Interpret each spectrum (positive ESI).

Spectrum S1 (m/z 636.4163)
{"peak_list": [[549.8182, 1], [504.7398, 2], [443.9443, 1], [389.8351, 1], [322.7692, 1], [177.1123, 5, "C8H17O4+"], [166.8277, 1], [134.0886, 1], [133.0859, 54, "C6H13O3+"], [131.0695, 3], [130.0858, 2], [117.0902, 2], [107.0700, 6, "C4H11O3+"], [103.0382, 2], [90.0623, 2], [89.0595, 100, "C4H9O2+"], [87.0439, 12, "C4H7O2+"], [86.1002, 1]]}
ID: Likely formula C28H58O14 ([M+NH4]+, ion C28H62NO14+). Eluted at 431 s.
Candidates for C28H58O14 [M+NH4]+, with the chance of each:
- CCOCCOCCOCCOCCOCCOCCOCCOCCOCCOCCOCCOCCOCCO 0.19
- OCCOCCOCCOCCOCCOCCOCCCCOCCOCCOCCOCCOCCOCCO (in silico) 0.13
- none of these 0.68

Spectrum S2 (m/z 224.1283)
{"peak_list": [[224.1279, 80, "precursor"], [206.1176, 22, "C12H16NO2+ loss of H2O"], [189.0912, 6, "C12H13O2+ loss of H2O + NH3"], [178.1228, 100, "C11H16NO+ loss of CH2O2"], [168.0658, 2], [163.1119, 55, "C11H15O+ loss of CH3NO2"], [161.0963, 13, "C11H13O+ loss of CH5NO2"], [145.1012, 15, "C11H13+ loss of CH5NO3"], [135.1170, 6, "C10H15+ loss of C2H3NO3"], [133.1015, 2], [125.0598, 3], [122.0601, 4], [121.1012, 3], [121.0647, 9, "C8H9O+"], [107.0854, 2], [107.0490, 3], [93.0697, 3], [79.0542, 2]]}
ID: The ion is C12H18NO3+. Eluted at 439 s.

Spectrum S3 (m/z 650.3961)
{"peak_list": [[625.1385, 3], [596.4850, 2], [360.1739, 2], [268.2405, 2], [177.1122, 5, "C8H17O4+"], [175.0960, 4], [147.0651, 7, "C6H11O4+"], [139.9415, 2], [133.0860, 40, "C6H13O3+"], [131.0704, 11, "C6H11O3+"], [121.0857, 4], [117.0910, 2], [107.0704, 6, "C4H11O3+"], [103.0751, 3], [103.0389, 100, "C4H7O3+"], [89.0596, 65, "C4H9O2+"], [87.0439, 25, "C4H7O2+"], [73.0648, 2]]}
ID: Likely formula C28H56O15 ([M+NH4]+, ion C28H60NO15+). Class: Carboxylic acids and derivatives. Eluted at 441 s.
Candidates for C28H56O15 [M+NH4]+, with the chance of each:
- CCOC(=O)COCCOCCOCCOCCOCCOCCOCCOCCOCCOCCOCCOCCO (in silico) 0.06
- COC(=O)CCOCCOCCOCCOCCOCCOCCOCCOCCOCCOCCOCCOCCO 0.04
- none of these 0.90

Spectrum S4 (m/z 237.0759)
{"peak_list": [[237.0757, 98, "precursor"], [193.0496, 100, "C10H9O4+ loss of C2H4O"], [149.0234, 26, "C8H5O3+ loss of C4H8O2"]]}
ID: The ion is C12H13O5+. Eluted at 441 s.
Candidates, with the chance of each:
- Bis(2-Hydroxyethyl) terephthalate, O=C(OCCO)c1ccc(C(=O)OCCO)cc1 as [M+H-H2O]+ 0.12
- O=C1OCCOCCOC(=O)c2cccc1c2 as [M+H]+ 0.09
- O=C1OCCOCCOC(=O)c2ccccc21 as [M+H]+ 0.07
- O=C1OCCOCCOC(=O)c2ccc1cc2 as [M+H]+ 0.07
- none of these 0.65

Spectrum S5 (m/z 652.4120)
{"peak_list": [[177.1122, 4, "C8H17O4+"], [135.1011, 1, "C6H15O3+"], [133.0860, 51, "C6H13O3+"], [131.0703, 3, "C6H11O3+"], [130.0860, 2], [117.0907, 2, "C6H13O2+"], [107.0704, 6], [91.0747, 1], [89.0596, 100, "C4H9O2+"], [87.0439, 14, "C4H7O2+"], [73.0647, 1, "C4H9O+"]]}
ID: [M+NH4]+ of C28H58O15. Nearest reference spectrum HO-PEG14-OH, OCCOCCOCCOCCOCCOCCOCCOCCOCCOCCOCCOCCOCCOCCO; the fit is partial, so an isomer is as likely. Eluted at 445 s.

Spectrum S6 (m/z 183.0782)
{"peak_list": [[183.0781, 3, "precursor"], [155.0470, 15, "C4H12O4P+ loss of C2H4"], [127.0155, 51, "C2H8O4P+ loss of C4H8"], [116.9947, 7], [98.9841, 100, "H4O4P+ loss of C6H12"]]}
ID: [M+H]+ of C6H15O4P: Triethyl phosphate, CCOP(=O)(OCC)OCC. Eluted at 454 s.
Candidates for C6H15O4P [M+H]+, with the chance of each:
- Triethyl phosphate, CCOP(=O)(OCC)OCC 0.98
- none of these 0.02

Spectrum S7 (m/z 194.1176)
{"peak_list": [[194.1178, 100, "precursor"], [179.0943, 10, "C10H13NO2+•"], [177.0912, 6, "C11H13O2+ loss of NH3"], [176.1072, 16, "C11H14NO+ loss of H2O"], [166.1230, 1, "C10H16NO+ loss of CO"], [162.0915, 1, "C10H12NO+ loss of CH4O"], [161.0835, 1], [152.1072, 9, "C9H14NO+ loss of C2H2O"], [151.0995, 3, "C9H13NO+•"], [150.0273, 1], [149.0965, 1, "C10H13O+ loss of CH3NO"], [148.1123, 1, "C10H14N+ loss of CH2O2"], [137.0836, 1], [135.0806, 1], [134.0965, 1], [109.1012, 1, "C8H13+ loss of C3H3NO2"], [107.0855, 1, "C8H11+ loss of C3H5NO2"]]}
ID: Likely formula C11H15NO2 ([M+H]+, ion C11H16NO2+). Eluted at 457 s.

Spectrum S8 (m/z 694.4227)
{"peak_list": [[653.8670, 3], [388.2774, 2], [296.1608, 2], [230.8247, 2], [224.0915, 2], [177.1105, 4], [175.0966, 3], [147.0659, 8, "C6H11O4+"], [133.0858, 43, "C6H13O3+"], [131.0701, 8, "C6H11O3+"], [121.0852, 4, "C5H13O3+"], [117.0907, 2], [107.0696, 7, "C4H11O3+"], [103.0744, 5, "C5H11O2+"], [103.0388, 100, "C4H7O3+"], [89.0595, 81, "C4H9O2+"], [87.0439, 29, "C4H7O2+"], [57.9759, 2]]}
ID: Likely formula C30H60O16 ([M+NH4]+, ion C30H64NO16+). Class: Carboxylic acids and derivatives. Eluted at 460 s.
Candidates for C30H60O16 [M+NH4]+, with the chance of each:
- CCOC(=O)COCCOCCOCCOCCOCCOCCOCCOCCOCCOCCOCCOCCOCCO (in silico) 0.11
- COCCOCCOCCOCCOCCOCCOCCOCCOCCOCCOCCOCCOCCOCC(=O)OC 0.04
- none of these 0.85

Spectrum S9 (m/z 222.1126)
{"peak_list": [[222.1127, 100, "precursor"], [204.1021, 4, "C12H14NO2+ loss of H2O"], [194.1179, 3, "C11H16NO2+ loss of CO"], [178.1230, 1], [176.1073, 74, "C11H14NO+ loss of CH2O2"], [166.0500, 1], [162.0916, 7, "C10H12NO+ loss of C2H4O2"], [148.1123, 24, "C10H14N+ loss of C2H2O3"], [138.0552, 1], [134.0600, 2], [133.1014, 3, "C10H13+ loss of C2H3NO3"], [119.0855, 2]]}
ID: Likely formula C12H15NO3 ([M+H]+, ion C12H16NO3+). Eluted at 461 s.

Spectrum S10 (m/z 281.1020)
{"peak_list": [[281.1023, 100, "precursor"], [256.0905, 1], [255.0867, 7, "C12H15O6+ loss of C2H2"], [194.0531, 6], [193.0498, 73, "C10H9O4+ loss of C4H8O2"], [177.0547, 1], [150.0269, 3], [149.0235, 44, "C8H5O3+"], [133.0286, 4, "C8H5O2+"]]}
ID: Best ion formula, uncertain: C14H17O6+. Eluted at 476 s.

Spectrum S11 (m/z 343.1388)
{"peak_list": [[343.1361, 1, "precursor"], [281.1021, 100, "C14H17O6+ loss of C2H6O2"], [255.0865, 30, "C12H15O6+ loss of C4H8O2"], [193.0496, 72, "C10H9O4+"], [177.0546, 1], [149.0234, 42, "C8H5O3+"], [143.0338, 1], [133.0284, 6, "C8H5O2+"]]}
ID: Likely formula C16H22O8 ([M+H]+, ion C16H23O8+). Eluted at 482 s.
Candidates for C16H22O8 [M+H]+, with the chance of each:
- bis[2-(2-hydroxyethoxy)ethyl] benzene-1,3-dicarboxylate, O=C(OCCOCCO)c1cccc(C(=O)OCCOCCO)c1 0.11
- bis[2-(2-hydroxyethoxy)ethyl] benzene-1,4-dicarboxylate, O=C(OCCOCCO)c1ccc(C(=O)OCCOCCO)cc1 0.10
- none of these 0.79

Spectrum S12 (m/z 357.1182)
{"peak_list": [[315.2281, 2], [296.0845, 1], [295.0817, 75, "C14H15O7+ loss of C2H6O2"], [281.1023, 4, "C14H17O6+ loss of C2H4O3"], [269.0660, 35, "C12H13O7+ loss of C4H8O2"], [255.0868, 27, "C12H15O6+"], [237.0762, 6, "C12H13O5+"], [193.0498, 94, "C10H9O4+"], [177.0548, 1], [149.0235, 100, "C8H5O3+"], [133.0286, 5, "C8H5O2+"], [103.0389, 2]]}
ID: Likely formula C16H20O9 ([M+H]+, ion C16H21O9+). Eluted at 491 s.

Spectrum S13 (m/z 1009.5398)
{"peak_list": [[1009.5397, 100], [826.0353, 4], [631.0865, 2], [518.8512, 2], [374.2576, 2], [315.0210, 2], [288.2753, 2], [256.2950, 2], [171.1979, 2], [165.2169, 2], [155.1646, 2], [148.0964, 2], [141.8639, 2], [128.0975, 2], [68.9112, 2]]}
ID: Unknown. Eluted at 492 s.

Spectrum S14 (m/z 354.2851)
{"peak_list": [[309.2270, 5, "C15H33O6+ loss of C2H7N"], [298.1658, 4], [270.0685, 3], [175.1326, 13, "C9H19O3+"], [159.1161, 2], [149.0235, 5], [135.1012, 3], [117.0908, 91, "C6H13O2+"], [115.0752, 6, "C6H11O2+"], [103.0749, 4], [101.0950, 3], [99.0799, 2], [59.9206, 2], [59.0489, 100, "C3H7O+"], [57.0335, 5, "C3H5O+"]]}
ID: Likely formula C17H36O6 ([M+NH4]+, ion C17H40NO6+). Eluted at 500 s.
Candidates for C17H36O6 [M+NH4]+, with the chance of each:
- CCOCC(C)OCC(C)OCC(C)OCC(C)OCC(C)O 0.46
- CCOC(C)COC(C)COC(C)COC(C)COC(C)CO 0.29
- none of these 0.25

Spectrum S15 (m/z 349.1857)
{"peak_list": [[349.1849, 11, "precursor"], [331.1934, 2], [330.1967, 1], [288.8512, 1], [161.0960, 2], [157.0496, 100, "C7H9O4+"], [139.0386, 3], [135.0801, 2], [121.1008, 2], [117.0909, 24, "C6H13O2+"], [117.0541, 4], [117.0182, 17, "C4H5O4+"], [101.0957, 1], [99.0075, 50, "C4H3O3+"], [89.8684, 1], [64.9397, 1], [59.0490, 99, "C3H7O+"], [57.0334, 3]]}
ID: Likely formula C16H28O8 ([M+H]+, ion C16H29O8+). Eluted at 512 s.

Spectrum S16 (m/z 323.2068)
{"peak_list": [[305.1759, 1], [265.1458, 1], [193.0507, 1], [149.0240, 3], [131.0703, 100, "C6H11O3+"], [117.0909, 4], [115.0753, 1], [109.1011, 1], [103.0752, 20, "C5H11O2+"], [85.0648, 4], [59.0490, 80, "C3H7O+"], [58.9007, 1], [57.0332, 1]]}
ID: Likely formula C15H30O7 ([M+H]+, ion C15H31O7+). Eluted at 518 s.
Candidates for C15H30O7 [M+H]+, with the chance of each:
- CC(O)COC(C)COC(C)COC(C)COC(C)C(=O)O (in silico) 0.16
- CC(O)COC(C)COC(C)COC(C)COCCC(=O)O 0.03
- none of these 0.81

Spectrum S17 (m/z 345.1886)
{"peak_list": [[345.1888, 100, "precursor"], [274.1711, 9], [273.1677, 76, "C12H26NaO5+ loss of C3H4O2"], [215.1257, 1]]}
ID: Likely formula C15H30O7 ([M+Na]+, ion C15H30NaO7+). Eluted at 522 s.
Candidates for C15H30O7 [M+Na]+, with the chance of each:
- CC(O)COC(C)COC(C)COC(C)COCCC(=O)O 0.22
- CC(O)COC(C)COC(C)COC(C)COC(C)C(=O)O (in silico) 0.12
- CCCCOCCOCCOCCOCCOCCC(=O)O 0.07
- none of these 0.59

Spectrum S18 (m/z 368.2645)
{"peak_list": [[368.2611, 2, "precursor"], [255.0822, 1], [254.0731, 3], [253.0679, 6], [233.9278, 1], [175.0238, 2], [155.0689, 1], [153.1632, 1], [131.0703, 100, "C6H11O3+"], [117.0911, 4], [115.1232, 1], [109.1049, 1], [103.0751, 16, "C5H11O2+"], [101.0595, 9, "C5H9O2+"], [85.0650, 2], [83.0490, 1], [62.0555, 1], [59.0490, 30, "C3H7O+"]]}
ID: Likely formula C17H34O7 ([M+NH4]+, ion C17H38NO7+). Eluted at 524 s.

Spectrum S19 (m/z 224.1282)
{"peak_list": [[224.1278, 37, "precursor"], [206.1177, 38, "C12H16NO2+ loss of H2O"], [189.0910, 2], [180.1020, 3], [178.1228, 100, "C11H16NO+ loss of CH2O2"], [163.1119, 13, "C11H15O+ loss of CH3NO2"], [162.1280, 2], [161.0962, 4, "C11H13O+ loss of CH5NO2"], [150.0552, 1], [145.1012, 6, "C11H13+ loss of CH5NO3"], [135.1168, 3], [122.0601, 5, "C7H8NO+"], [121.1012, 2], [121.0647, 5, "C8H9O+"], [107.0855, 1], [93.0697, 3]]}
ID: The ion is C12H18NO3+. Eluted at 534 s.

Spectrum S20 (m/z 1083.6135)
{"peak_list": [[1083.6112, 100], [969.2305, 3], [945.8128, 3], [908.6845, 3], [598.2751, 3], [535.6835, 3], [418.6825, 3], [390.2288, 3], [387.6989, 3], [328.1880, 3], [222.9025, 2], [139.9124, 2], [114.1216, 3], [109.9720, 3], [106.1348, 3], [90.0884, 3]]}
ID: Not annotated. Eluted at 540 s.

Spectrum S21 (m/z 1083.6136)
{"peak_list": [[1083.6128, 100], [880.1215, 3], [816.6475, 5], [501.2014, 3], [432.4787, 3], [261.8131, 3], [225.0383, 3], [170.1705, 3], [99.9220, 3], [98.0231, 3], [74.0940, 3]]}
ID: No annotation. Eluted at 543 s.

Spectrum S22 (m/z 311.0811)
{"peak_list": [[311.0813, 65, "precursor"], [245.1033, 35, "C12H13N4O2+ loss of H2O2S"], [236.0335, 2], [230.0800, 4], [218.0231, 17, "C6H8N3O4S+ (*S(=O)(=O)Nc1cc(OC)nc(OC)n1)"], [174.0214, 1], [173.0586, 2], [156.0768, 100, "C6H10N3O2+ (*Nc1cc(OC)nc(OC)n1)"], [156.0115, 99, "C6H6NO2S+ (*S(=O)(=O)c1ccc(N)cc1)"], [155.0690, 10, "C6H9N3O2+•"], [154.0612, 3, "C6H8N3O2+ (*Nc1cc(OC)nc(OC)n1)"], [127.0503, 2, "C5H7N2O2+"], [110.0600, 1, "C6H8NO+"], [108.0443, 30, "C6H6NO+"], [93.0572, 1], [92.0495, 1, "C6H6N+ (*c1ccc(N)cc1)"], [68.0493, 3]]}
ID: Neutral formula C12H14N4O4S ([M+H]+); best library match Sulfadimethoxine, SMILES COc1cc(NS(=O)(=O)c2ccc(N)cc2)nc(OC)n1. Eluted at 547 s.

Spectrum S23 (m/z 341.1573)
{"peak_list": [[341.1577, 100, "precursor"], [255.0844, 20, "C10H16NaO6+ loss of C5H10O"], [225.0738, 27, "C9H14NaO5+"], [157.0837, 2, "C6H14NaO3+"], [139.0732, 2, "C6H12NaO2+"], [139.0004, 2, "C4H4NaO4+"], [127.0730, 1]]}
ID: Likely formula C15H26O7 ([M+Na]+, ion C15H26NaO7+). Class: Fatty Acyls. Eluted at 550 s.
Candidates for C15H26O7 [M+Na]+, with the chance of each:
- CCC(CO)(CO)COC(=O)C=CC(=O)OCC(C)(C)CO (in silico) 0.11
- none of these 0.89

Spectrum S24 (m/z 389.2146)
{"peak_list": [[389.2150, 100, "precursor"], [332.2128, 2], [331.2096, 15, "C15H32NaO6+ loss of C2H2O2"], [273.1678, 2, "C12H26NaO5+"]]}
ID: Likely formula C17H34O8 ([M+Na]+, ion C17H34NaO8+). Eluted at 558 s.
Candidates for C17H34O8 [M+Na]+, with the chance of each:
- CC(O)COC(C)COC(C)COC(C)COC(C)COCC(=O)O (in silico) 0.09
- CC(CO)OCC(C)OCC(C)OCC(C)OCC(C)OCC(=O)O (in silico) 0.07
- none of these 0.84

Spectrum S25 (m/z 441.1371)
{"peak_list": [[441.1367, 30, "precursor"], [353.0851, 1], [325.1260, 29, "C14H22NaO7+"], [227.0527, 100, "C8H12NaO6+"], [193.0496, 5, "C10H9O4+"], [149.0235, 3], [129.0522, 14, "C4H10NaO3+"]]}
ID: Likely formula C18H26O11 ([M+Na]+, ion C18H26NaO11+). Eluted at 560 s.

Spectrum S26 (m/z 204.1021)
{"peak_list": [[204.1022, 100, "precursor"], [189.0787, 11, "C11H11NO2+•"], [187.0993, 3], [186.0918, 1], [176.1073, 57, "C11H14NO+ loss of CO"], [172.0759, 1], [162.0915, 3, "C10H12NO+ loss of C2H2O"], [161.0837, 8, "C10H11NO+•"], [159.1044, 1], [159.0809, 1], [158.0964, 1], [148.1123, 2], [122.0965, 1], [109.0886, 1], [108.0807, 1]]}
ID: The ion is C12H14NO2+. Eluted at 561 s.

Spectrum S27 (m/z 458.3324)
{"peak_list": [[458.3261, 27], [440.3081, 9], [300.2633, 7], [193.0494, 17], [191.1266, 9], [133.0859, 100, "C6H13O3+"], [117.0911, 14, "C6H13O2+"], [115.0752, 31, "C6H11O2+"], [101.0593, 21, "C5H9O2+"], [99.0796, 7, "C6H11O+"], [91.0382, 10, "C3H7O3+"], [89.0593, 12, "C4H9O2+"], [83.0483, 6, "C5H7O+"], [75.0439, 80, "C3H7O2+"], [73.0641, 6, "C4H9O+"], [73.0282, 11, "C3H5O2+"], [59.0490, 28, "C3H7O+"], [57.0333, 27, "C3H5O+"]]}
ID: Likely formula C21H44O9 ([M+NH4]+, ion C21H48NO9+). Eluted at 583 s.
Candidates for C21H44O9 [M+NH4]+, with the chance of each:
- CC(O)COC(C)COCC(COCC(C)OCC(C)O)OCC(C)OCC(C)O 0.19
- CC(CO)OCC(C)OCC(C)OCC(C)OCC(C)OCC(C)OCC(O)CO 0.11
- none of these 0.70

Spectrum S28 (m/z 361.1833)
{"peak_list": [[361.1836, 100, "precursor"], [331.1730, 1, "C14H28NaO7+ loss of CH2O"], [304.1817, 3], [303.1782, 23, "C13H28NaO6+ loss of C2H2O2"], [287.1471, 1], [199.0579, 5, "C7H12NaO5+"], [187.0578, 2, "C6H12NaO5+"], [186.1182, 1], [185.1150, 17, "C8H18NaO3+"]]}
ID: Likely formula C15H30O8 ([M+Na]+, ion C15H30NaO8+). Eluted at 586 s.

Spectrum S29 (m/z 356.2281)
{"peak_list": [[297.0947, 8], [237.0729, 2], [163.1330, 8, "C8H19O3+"], [159.0653, 4], [147.0656, 2], [119.0703, 7, "C5H11O3+"], [107.0702, 11, "C4H11O3+"], [104.0785, 5], [104.0421, 3], [103.0752, 100, "C5H11O2+"], [103.0389, 72, "C4H7O3+"], [101.0960, 7, "C6H13O+"], [89.0596, 7, "C4H9O2+"], [87.0439, 17, "C4H7O2+"], [83.0853, 2], [59.0490, 11, "C3H7O+"], [57.0697, 1], [55.0541, 1]]}
ID: Likely formula C15H30O8 ([M+NH4]+, ion C15H34NO8+). Eluted at 586 s.

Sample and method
Source given for the study: environmental samples
Instrument: Q Exactive
Preparation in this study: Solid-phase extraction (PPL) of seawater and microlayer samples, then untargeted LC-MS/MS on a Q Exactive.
Extract: solid-phase extraction (PPL)
Material: filter
Setting: seaspray mesocosm
Dataset: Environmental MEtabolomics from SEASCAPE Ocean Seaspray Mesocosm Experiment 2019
